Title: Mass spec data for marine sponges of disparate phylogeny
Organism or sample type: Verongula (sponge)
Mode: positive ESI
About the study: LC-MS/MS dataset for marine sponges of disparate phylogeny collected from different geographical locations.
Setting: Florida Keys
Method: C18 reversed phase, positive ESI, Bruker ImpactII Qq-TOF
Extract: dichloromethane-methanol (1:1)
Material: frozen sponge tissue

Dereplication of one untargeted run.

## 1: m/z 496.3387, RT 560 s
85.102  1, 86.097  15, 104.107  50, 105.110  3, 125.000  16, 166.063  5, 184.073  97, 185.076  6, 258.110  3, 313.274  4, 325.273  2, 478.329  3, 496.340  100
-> Fragments are those of a lysophosphatidylcholine. Mass fits LPC 16:0, C24H50NO7P, as [M+H]+. The spectrum gives chain length, not branching or attachment site.
Assigned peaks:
496.340 = C24H51NO7P+ (precursor)
313.274 = C19H37O3+
184.073 = C5H15NO4P+
166.063 = C5H13NO3P+
125.000 = C2H6O4P+
104.107 = C5H14NO+
86.097 = C5H12N+

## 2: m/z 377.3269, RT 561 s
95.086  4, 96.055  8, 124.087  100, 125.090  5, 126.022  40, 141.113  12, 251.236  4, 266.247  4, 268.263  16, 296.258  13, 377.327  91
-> C22H41N4O+; most likely C22H40N4O as [M+H]+. No structure assigned.
Assigned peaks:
377.327 = C22H41N4O+ (precursor)
268.263 = C17H34NO+
141.113 = C6H13N4+
124.087 = C6H10N3+
96.055 = C4H6N3+
95.086 = C7H11+
Ranked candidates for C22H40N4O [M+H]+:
CCCCCCC=CCCCCCCCC(=O)NCCCc1cnc(N)[nH]1 (in silico) (21%)
none of these (79%)

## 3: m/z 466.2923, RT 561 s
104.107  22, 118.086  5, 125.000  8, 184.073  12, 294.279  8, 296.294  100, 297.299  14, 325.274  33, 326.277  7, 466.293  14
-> Ion formula C22H45NO7P+; adduct and structure open.
Assigned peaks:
466.293 = C22H45NO7P+ (precursor)
325.274 = C20H37O3+
296.294 = C19H38NO+
294.279 = C19H36NO+
184.073 = C5H15NO4P+
125.000 = C2H6O4P+
118.086 = C5H12NO2+
104.107 = C5H14NO+

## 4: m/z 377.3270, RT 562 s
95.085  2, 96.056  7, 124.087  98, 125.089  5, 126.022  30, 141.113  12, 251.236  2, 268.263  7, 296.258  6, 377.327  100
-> C22H41N4O+; most likely C22H40N4O as [M+H]+. No structure assigned.
Assigned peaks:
377.327 = C22H41N4O+ (precursor)
268.263 = C17H34NO+
141.113 = C6H13N4+
124.087 = C6H10N3+
96.056 = C4H6N3+
Ranked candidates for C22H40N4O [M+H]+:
CCCCCCC=CCCCCCCCC(=O)NCCCc1cnc(N)[nH]1 (in silico) (21%)
none of these (79%)

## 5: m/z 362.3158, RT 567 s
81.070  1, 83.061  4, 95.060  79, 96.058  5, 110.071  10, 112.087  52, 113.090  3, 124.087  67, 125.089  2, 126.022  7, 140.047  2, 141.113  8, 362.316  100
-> Ion formula C22H40N3O+; adduct and structure open.
Assigned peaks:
362.316 = C22H40N3O+ (precursor)
124.087 = C6H10N3+
112.087 = C5H10N3+
110.071 = C5H8N3+
95.060 = C5H7N2+
83.061 = C4H7N2+
Ranked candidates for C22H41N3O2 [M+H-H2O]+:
2-(hexadecylamino)-3-(1H-imidazol-5-yl)propanoic acid, CCCCCCCCCCCCCCCCNC(Cc1cnc[nH]1)C(=O)O (23%)
none of these (77%)

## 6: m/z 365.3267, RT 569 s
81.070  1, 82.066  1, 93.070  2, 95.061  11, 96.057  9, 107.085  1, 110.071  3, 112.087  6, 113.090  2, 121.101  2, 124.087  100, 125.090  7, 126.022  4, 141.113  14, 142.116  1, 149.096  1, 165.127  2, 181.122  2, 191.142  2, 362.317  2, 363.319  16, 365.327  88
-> C21H41N4O+; most likely C21H40N4O as [M+H]+. No structure assigned.
Assigned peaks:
365.327 = C21H41N4O+ (precursor)
141.113 = C6H13N4+
124.087 = C6H10N3+
112.087 = C5H10N3+
95.061 = C5H7N2+
Ranked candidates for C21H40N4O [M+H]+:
CCCCCCCCCCCCCCC(=O)NCCCc1cnc(N)[nH]1 (in silico) (17%)
none of these (83%)

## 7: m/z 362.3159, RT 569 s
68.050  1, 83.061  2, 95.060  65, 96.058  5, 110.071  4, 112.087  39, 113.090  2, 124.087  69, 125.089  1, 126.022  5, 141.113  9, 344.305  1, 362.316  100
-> Ion formula C22H40N3O+; adduct and structure open.
Assigned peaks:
362.316 = C22H40N3O+ (precursor)
124.087 = C6H10N3+
112.087 = C5H10N3+
110.071 = C5H8N3+
95.060 = C5H7N2+
Ranked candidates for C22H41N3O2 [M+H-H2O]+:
2-(hexadecylamino)-3-(1H-imidazol-5-yl)propanoic acid, CCCCCCCCCCCCCCCCNC(Cc1cnc[nH]1)C(=O)O (23%)
none of these (77%)

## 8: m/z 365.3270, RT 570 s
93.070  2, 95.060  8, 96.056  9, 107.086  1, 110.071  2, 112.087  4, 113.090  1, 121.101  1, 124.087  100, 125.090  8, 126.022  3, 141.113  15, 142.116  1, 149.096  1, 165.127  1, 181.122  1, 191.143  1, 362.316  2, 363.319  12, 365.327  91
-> C21H41N4O+; most likely C21H40N4O as [M+H]+. No structure assigned.
Assigned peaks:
365.327 = C21H41N4O+ (precursor)
141.113 = C6H13N4+
124.087 = C6H10N3+
112.087 = C5H10N3+
96.056 = C4H6N3+
95.060 = C5H7N2+
Ranked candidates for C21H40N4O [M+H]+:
CCCCCCCCCCCCCCC(=O)NCCCc1cnc(N)[nH]1 (in silico) (17%)
none of these (83%)

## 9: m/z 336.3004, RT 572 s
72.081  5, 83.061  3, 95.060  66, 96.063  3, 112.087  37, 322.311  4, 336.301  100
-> C20H38N3O+; most likely C20H37N3O as [M+H]+. No structure assigned.
Assigned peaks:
336.301 = C20H38N3O+ (precursor)
112.087 = C5H10N3+
95.060 = C5H7N2+
72.081 = C4H10N+

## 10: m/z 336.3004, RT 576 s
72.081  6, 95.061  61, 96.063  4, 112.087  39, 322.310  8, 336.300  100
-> C20H38N3O+; most likely C20H37N3O as [M+H]+. No structure assigned.
Assigned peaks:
336.300 = C20H38N3O+ (precursor)
112.087 = C5H10N3+
95.061 = C5H7N2+
72.081 = C4H10N+

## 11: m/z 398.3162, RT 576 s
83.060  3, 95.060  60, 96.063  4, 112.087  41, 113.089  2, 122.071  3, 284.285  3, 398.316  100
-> C25H40N3O+; most likely C25H39N3O as [M+H]+. No structure assigned. Likely class: Fatty Acyls.
Assigned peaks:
398.316 = C25H40N3O+ (precursor)
122.071 = C6H8N3+
112.087 = C5H10N3+
95.060 = C5H7N2+
83.060 = C4H7N2+

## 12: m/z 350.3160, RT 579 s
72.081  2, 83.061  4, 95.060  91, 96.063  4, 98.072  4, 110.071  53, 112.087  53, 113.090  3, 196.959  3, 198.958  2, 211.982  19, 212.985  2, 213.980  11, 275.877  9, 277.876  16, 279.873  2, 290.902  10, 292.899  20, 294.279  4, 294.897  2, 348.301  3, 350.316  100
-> C21H40N3O+; most likely C21H39N3O as [M+H]+. No structure assigned.
Assigned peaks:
350.316 = C21H40N3O+ (precursor)
294.279 = C19H36NO+
112.087 = C5H10N3+
110.071 = C5H8N3+
98.072 = C4H8N3+
95.060 = C5H7N2+
83.061 = C4H7N2+
Ranked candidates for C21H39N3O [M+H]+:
histamine-C16:0, CCCCCCCCCCCCCCCC(=O)NCCc1ncc[nH]1 (11%)
none of these (89%)

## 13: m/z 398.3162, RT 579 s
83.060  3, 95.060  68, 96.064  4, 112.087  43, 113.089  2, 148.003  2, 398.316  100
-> C25H40N3O+; most likely C25H39N3O as [M+H]+. No structure assigned. Likely class: Fatty Acyls.
Assigned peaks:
398.316 = C25H40N3O+ (precursor)
112.087 = C5H10N3+
95.060 = C5H7N2+

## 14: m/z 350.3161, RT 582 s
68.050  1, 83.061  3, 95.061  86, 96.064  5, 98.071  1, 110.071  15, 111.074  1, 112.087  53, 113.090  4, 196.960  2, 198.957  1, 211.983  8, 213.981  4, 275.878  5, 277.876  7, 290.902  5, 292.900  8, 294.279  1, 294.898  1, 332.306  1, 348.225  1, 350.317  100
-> C21H40N3O+; most likely C21H39N3O as [M+H]+. No structure assigned.
Assigned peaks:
350.317 = C21H40N3O+ (precursor)
112.087 = C5H10N3+
110.071 = C5H8N3+
95.061 = C5H7N2+
Ranked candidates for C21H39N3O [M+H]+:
histamine-C16:0, CCCCCCCCCCCCCCCC(=O)NCCc1ncc[nH]1 (11%)
none of these (89%)

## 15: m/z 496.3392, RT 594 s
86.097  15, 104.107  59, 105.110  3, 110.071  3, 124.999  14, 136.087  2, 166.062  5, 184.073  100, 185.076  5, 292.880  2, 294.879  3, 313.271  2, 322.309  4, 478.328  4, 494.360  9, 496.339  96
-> lysophosphatidylcholine; LPC 16:0; C24H50NO7P; [M+H]+.
Assigned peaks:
496.339 = C24H51NO7P+ (precursor)
478.328 = C24H49NO6P+
184.073 = C5H15NO4P+
166.062 = C5H13NO3P+
124.999 = C2H6O4P+
104.107 = C5H14NO+
86.097 = C5H12N+

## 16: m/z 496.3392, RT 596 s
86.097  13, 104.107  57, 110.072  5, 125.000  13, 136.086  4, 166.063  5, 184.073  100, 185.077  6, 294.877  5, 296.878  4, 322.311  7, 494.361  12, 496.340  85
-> lysophosphatidylcholine; LPC 16:0; C24H50NO7P; [M+H]+. The spectrum gives chain length, not branching or attachment site.
Assigned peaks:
496.340 = C24H51NO7P+ (precursor)
322.311 = C21H40NO+
184.073 = C5H15NO4P+
166.063 = C5H13NO3P+
125.000 = C2H6O4P+
104.107 = C5H14NO+
86.097 = C5H12N+

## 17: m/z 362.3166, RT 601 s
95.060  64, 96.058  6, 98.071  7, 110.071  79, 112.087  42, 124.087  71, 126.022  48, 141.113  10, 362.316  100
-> Ion formula C22H40N3O+; adduct and structure open.
Assigned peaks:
362.316 = C22H40N3O+ (precursor)
124.087 = C6H10N3+
112.087 = C5H10N3+
110.071 = C5H8N3+
98.071 = C4H8N3+
95.060 = C5H7N2+
Ranked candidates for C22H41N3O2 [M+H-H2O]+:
2-(hexadecylamino)-3-(1H-imidazol-5-yl)propanoic acid, CCCCCCCCCCCCCCCCNC(Cc1cnc[nH]1)C(=O)O (23%)
none of these (77%)

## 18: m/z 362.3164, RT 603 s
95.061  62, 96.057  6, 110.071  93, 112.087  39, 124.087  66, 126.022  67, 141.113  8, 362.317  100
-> Ion formula C22H40N3O+; adduct and structure open.
Assigned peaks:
362.317 = C22H40N3O+ (precursor)
124.087 = C6H10N3+
112.087 = C5H10N3+
110.071 = C5H8N3+
96.057 = C4H6N3+
95.061 = C5H7N2+
Ranked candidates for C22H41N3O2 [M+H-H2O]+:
2-(hexadecylamino)-3-(1H-imidazol-5-yl)propanoic acid, CCCCCCCCCCCCCCCCNC(Cc1cnc[nH]1)C(=O)O (47%)
CCCCCCCCCCCCCCC(C)NC(Cc1cnc[nH]1)C(=O)O (in silico) (3%)
none of these (50%)

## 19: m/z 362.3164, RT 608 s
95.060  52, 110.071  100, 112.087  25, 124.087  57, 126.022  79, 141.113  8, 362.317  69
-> Ion formula C22H40N3O+; adduct and structure open.
Assigned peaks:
362.317 = C22H40N3O+ (precursor)
124.087 = C6H10N3+
112.087 = C5H10N3+
110.071 = C5H8N3+
95.060 = C5H7N2+
Ranked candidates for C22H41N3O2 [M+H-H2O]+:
2-(hexadecylamino)-3-(1H-imidazol-5-yl)propanoic acid, CCCCCCCCCCCCCCCCNC(Cc1cnc[nH]1)C(=O)O (47%)
CCCCCCCCCCCCCCC(C)NC(Cc1cnc[nH]1)C(=O)O (in silico) (3%)
none of these (50%)

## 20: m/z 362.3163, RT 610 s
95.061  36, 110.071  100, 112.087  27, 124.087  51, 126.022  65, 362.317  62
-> Ion formula C22H40N3O+; adduct and structure open.
Assigned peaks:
362.317 = C22H40N3O+ (precursor)
124.087 = C6H10N3+
112.087 = C5H10N3+
110.071 = C5H8N3+
95.061 = C5H7N2+
Ranked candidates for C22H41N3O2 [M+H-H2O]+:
2-(hexadecylamino)-3-(1H-imidazol-5-yl)propanoic acid, CCCCCCCCCCCCCCCCNC(Cc1cnc[nH]1)C(=O)O (47%)
CCCCCCCCCCCCCCC(C)NC(Cc1cnc[nH]1)C(=O)O (in silico) (3%)
none of these (50%)

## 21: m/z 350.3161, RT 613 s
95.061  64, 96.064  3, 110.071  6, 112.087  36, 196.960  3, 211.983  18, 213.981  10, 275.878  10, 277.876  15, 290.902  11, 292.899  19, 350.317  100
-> C21H40N3O+; most likely C21H39N3O as [M+H]+. No structure assigned.
Assigned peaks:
350.317 = C21H40N3O+ (precursor)
112.087 = C5H10N3+
110.071 = C5H8N3+
95.061 = C5H7N2+
Ranked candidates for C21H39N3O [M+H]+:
histamine-C16:0, CCCCCCCCCCCCCCCC(=O)NCCc1ncc[nH]1 (11%)
none of these (89%)

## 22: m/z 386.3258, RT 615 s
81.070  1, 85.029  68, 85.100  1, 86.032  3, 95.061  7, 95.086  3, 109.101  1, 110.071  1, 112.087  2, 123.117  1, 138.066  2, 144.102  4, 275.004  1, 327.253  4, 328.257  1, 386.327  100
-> CAR 15:0, C22H43NO4, [M+H]+; acylcarnitine by its class-specific fragments.
Assigned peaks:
386.327 = C22H44NO4+ (precursor)
327.253 = C19H35O4+
144.102 = C7H14NO2+
95.086 = C7H11+
85.029 = C4H5O2+

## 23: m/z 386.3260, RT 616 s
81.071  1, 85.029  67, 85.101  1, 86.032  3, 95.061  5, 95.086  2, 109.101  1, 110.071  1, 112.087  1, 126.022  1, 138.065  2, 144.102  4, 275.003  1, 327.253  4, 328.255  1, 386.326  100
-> acylcarnitine; CAR 15:0; C22H43NO4; [M+H]+.
Assigned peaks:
386.326 = C22H44NO4+ (precursor)
327.253 = C19H35O4+
144.102 = C7H14NO2+
85.029 = C4H5O2+

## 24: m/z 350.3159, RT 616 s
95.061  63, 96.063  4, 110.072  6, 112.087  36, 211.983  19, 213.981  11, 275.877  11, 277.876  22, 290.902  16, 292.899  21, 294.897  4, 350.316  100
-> C21H40N3O+; most likely C21H39N3O as [M+H]+. No structure assigned. Likely class: Fatty Acyls.
Assigned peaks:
350.316 = C21H40N3O+ (precursor)
112.087 = C5H10N3+
110.072 = C5H8N3+
95.061 = C5H7N2+
Ranked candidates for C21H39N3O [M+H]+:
histamine-C16:0, CCCCCCCCCCCCCCCC(=O)NCCc1ncc[nH]1 (11%)
none of these (89%)

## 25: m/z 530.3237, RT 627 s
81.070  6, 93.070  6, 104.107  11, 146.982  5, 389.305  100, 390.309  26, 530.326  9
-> [M+H]+ of LPE 22:4, C27H48NO7P.
Assigned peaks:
530.326 = C27H49NO7P+ (precursor)
389.305 = C25H41O3+
104.107 = C5H14NO+
93.070 = C7H9+
81.070 = C6H9+
